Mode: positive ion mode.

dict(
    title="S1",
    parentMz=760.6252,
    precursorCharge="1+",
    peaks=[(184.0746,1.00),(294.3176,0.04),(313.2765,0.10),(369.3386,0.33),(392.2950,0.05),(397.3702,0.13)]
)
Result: ether phosphatidylcholine; PC O-35:1; C43H86NO7P; [M+H]+. RT 25.0 min.
Fragment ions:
  184.0746 C5H15NO4P+
  313.2765 C19H37O3+
  369.3386 C23H45O3+
  392.2950 C20H43NO4P+
  397.3702 C25H49O3+

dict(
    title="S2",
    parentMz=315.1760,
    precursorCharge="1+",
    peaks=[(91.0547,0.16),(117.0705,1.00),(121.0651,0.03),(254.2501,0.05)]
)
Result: Precursor ion composition C23H23O+; no structure assigned. RT 7.2 min.
Fragment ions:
  91.0547 C7H7+
  117.0705 C9H9+

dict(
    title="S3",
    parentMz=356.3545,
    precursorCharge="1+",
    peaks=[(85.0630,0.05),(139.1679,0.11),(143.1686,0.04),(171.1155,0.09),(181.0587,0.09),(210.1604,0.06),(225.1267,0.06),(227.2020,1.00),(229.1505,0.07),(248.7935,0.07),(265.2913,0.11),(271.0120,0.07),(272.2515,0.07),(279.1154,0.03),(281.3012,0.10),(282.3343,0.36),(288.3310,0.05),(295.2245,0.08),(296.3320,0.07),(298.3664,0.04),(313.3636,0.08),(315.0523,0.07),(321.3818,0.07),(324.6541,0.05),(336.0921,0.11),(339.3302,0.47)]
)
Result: The ion is C22H46NO2+. Confidence 0.98. RT 6.5 min.
Fragment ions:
  227.2020 C14H27O2+
  265.2913 C19H37+
  296.3320 C20H42N+

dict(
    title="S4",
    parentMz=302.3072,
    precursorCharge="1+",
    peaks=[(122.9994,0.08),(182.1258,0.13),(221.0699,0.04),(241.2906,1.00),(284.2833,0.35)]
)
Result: The ion is C18H40NO2+. Confidence 0.94. RT 6.9 min.
Fragment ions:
  241.2906 C17H37+

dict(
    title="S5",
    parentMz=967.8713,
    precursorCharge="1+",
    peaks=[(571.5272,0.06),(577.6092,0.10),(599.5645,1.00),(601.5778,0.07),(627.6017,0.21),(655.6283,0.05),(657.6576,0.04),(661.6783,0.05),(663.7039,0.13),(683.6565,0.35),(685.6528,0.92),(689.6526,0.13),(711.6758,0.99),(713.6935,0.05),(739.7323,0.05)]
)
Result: Best ion formula, uncertain: C61H116NaO6+. RT 30.0 min.
Fragment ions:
  599.5645 C37H75O5+
  655.6283 C41H83O5+
  663.7039 C45H91O2+
  739.7323 C49H96NaO2+

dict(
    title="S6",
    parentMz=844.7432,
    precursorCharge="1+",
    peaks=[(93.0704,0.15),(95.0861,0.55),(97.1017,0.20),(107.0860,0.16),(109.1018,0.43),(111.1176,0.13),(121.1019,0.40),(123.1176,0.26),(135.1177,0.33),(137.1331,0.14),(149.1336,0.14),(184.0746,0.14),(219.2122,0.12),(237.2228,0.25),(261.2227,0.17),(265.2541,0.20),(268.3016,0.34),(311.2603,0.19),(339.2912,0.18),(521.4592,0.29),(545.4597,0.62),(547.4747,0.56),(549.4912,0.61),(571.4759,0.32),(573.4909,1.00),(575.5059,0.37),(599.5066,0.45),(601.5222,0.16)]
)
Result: The ion is C53H98NO6+. Confidence 0.99. RT 27.0 min.
Fragment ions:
  93.0704 C7H9+
  95.0861 C7H11+
  97.1017 C7H13+
  107.0860 C8H11+
  109.1018 C8H13+
  111.1176 C8H15+
  121.1019 C9H13+
  123.1176 C9H15+
  135.1177 C10H15+
  137.1331 C10H17+
  149.1336 C11H17+
  184.0746 C9H12O4+•
  219.2122 C16H27+
  237.2228 C16H29O+
  261.2227 C18H29O+
  265.2541 C18H33O+
  268.3016 C18H38N+
  311.2603 C19H35O3+
  339.2912 C21H39O3+
  521.4592 C33H61O4+
  545.4597 C35H61O4+
  547.4747 C35H63O4+
  549.4912 C35H65O4+
  571.4759 C37H63O4+
  573.4909 C37H65O4+
  575.5059 C37H67O4+
  599.5066 C39H67O4+
  601.5222 C39H69O4+

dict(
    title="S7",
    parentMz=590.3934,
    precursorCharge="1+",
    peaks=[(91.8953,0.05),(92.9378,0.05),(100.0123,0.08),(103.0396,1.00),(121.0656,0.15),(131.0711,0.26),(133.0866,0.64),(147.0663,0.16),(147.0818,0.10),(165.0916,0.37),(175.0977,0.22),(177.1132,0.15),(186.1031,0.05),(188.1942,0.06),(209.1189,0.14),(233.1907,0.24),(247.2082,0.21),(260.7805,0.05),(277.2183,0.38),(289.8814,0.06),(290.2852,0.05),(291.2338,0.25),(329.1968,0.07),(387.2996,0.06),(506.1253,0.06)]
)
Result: Ion C30H56NO10+, likely [M+NH4]+ of C30H52O10; structure open. Confidence 0.93. RT 4.2 min.
Fragment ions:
  103.0396 C4H7O3+
  121.0656 C8H9O+
  131.0711 C6H11O3+
  133.0866 C6H13O3+
  147.0663 C6H11O4+
  147.0818 C10H11O+
  165.0916 C10H13O2+
  175.0977 C8H15O4+
  177.1132 C8H17O4+
  209.1189 C12H17O3+
  233.1907 C16H25O+
  277.2183 C18H29O2+
  290.2852 C20H36N+
  291.2338 C19H31O2+
  329.1968 C17H29O6+
Candidates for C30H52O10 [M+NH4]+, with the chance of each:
  0.20 CC(C)(C)CC(C)(C)c1ccc(OCCOCCOCCOCCOCCOCCOCCOCC(=O)O)cc1 (in silico)
  0.08 CCCCCCCCc1ccc(OCCOCCOCCOCCOCCOCCOCCOCC(=O)O)cc1
  0.72 none of these

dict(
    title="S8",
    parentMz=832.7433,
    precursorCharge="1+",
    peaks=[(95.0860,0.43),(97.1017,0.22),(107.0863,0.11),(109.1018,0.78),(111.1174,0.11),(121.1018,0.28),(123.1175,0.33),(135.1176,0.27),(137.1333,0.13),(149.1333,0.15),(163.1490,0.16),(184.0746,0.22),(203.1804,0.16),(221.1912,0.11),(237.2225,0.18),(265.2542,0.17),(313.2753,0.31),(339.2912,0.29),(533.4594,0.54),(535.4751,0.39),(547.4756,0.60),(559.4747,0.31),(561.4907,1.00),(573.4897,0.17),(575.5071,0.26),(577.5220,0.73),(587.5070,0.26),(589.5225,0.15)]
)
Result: Level 3: TG 49:3 | C52H94O6 | [M+NH4]+. Sum composition; the individual chains are not resolved. RT 27.1 min.
Fragment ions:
  95.0860 C7H11+
  97.1017 C7H13+
  107.0863 C8H11+
  109.1018 C8H13+
  111.1174 C8H15+
  121.1018 C9H13+
  123.1175 C9H15+
  135.1176 C10H15+
  137.1333 C10H17+
  149.1333 C11H17+
  163.1490 C12H19+
  203.1804 C15H23+
  221.1912 C15H25O+
  237.2225 C16H29O+
  265.2542 C18H33O+
  313.2753 C19H37O3+
  339.2912 C21H39O3+
  533.4594 C34H61O4+
  535.4751 C34H63O4+
  547.4756 C35H63O4+
  559.4747 C36H63O4+
  561.4907 C36H65O4+
  573.4897 C37H65O4+
  575.5071 C37H67O4+
  577.5220 C37H69O4+
  587.5070 C38H67O4+
  589.5225 C38H69O4+

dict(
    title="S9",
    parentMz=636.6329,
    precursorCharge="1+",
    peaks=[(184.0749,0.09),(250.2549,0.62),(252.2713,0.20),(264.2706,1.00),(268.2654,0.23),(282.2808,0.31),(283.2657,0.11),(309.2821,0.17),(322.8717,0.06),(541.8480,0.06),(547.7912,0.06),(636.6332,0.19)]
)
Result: Level 3: Cer 41:1;O2 | C41H81NO3 | [M+H]+. Sum composition; the individual chains are not resolved. RT 25.1 min.
Fragment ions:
  250.2549 C17H32N+
  264.2706 C18H34N+
  268.2654 C17H34NO+
  282.2808 C18H36NO+
  283.2657 C18H35O2+
  636.6332 C41H82NO3+ (precursor)

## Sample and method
Source: Homo sapiens
MS platform: LTQ Orbitrap Velos
Strain: HEK293T
Treatment: viral protein orf9c plasmid
Material: cells
Time: 48 h
Project: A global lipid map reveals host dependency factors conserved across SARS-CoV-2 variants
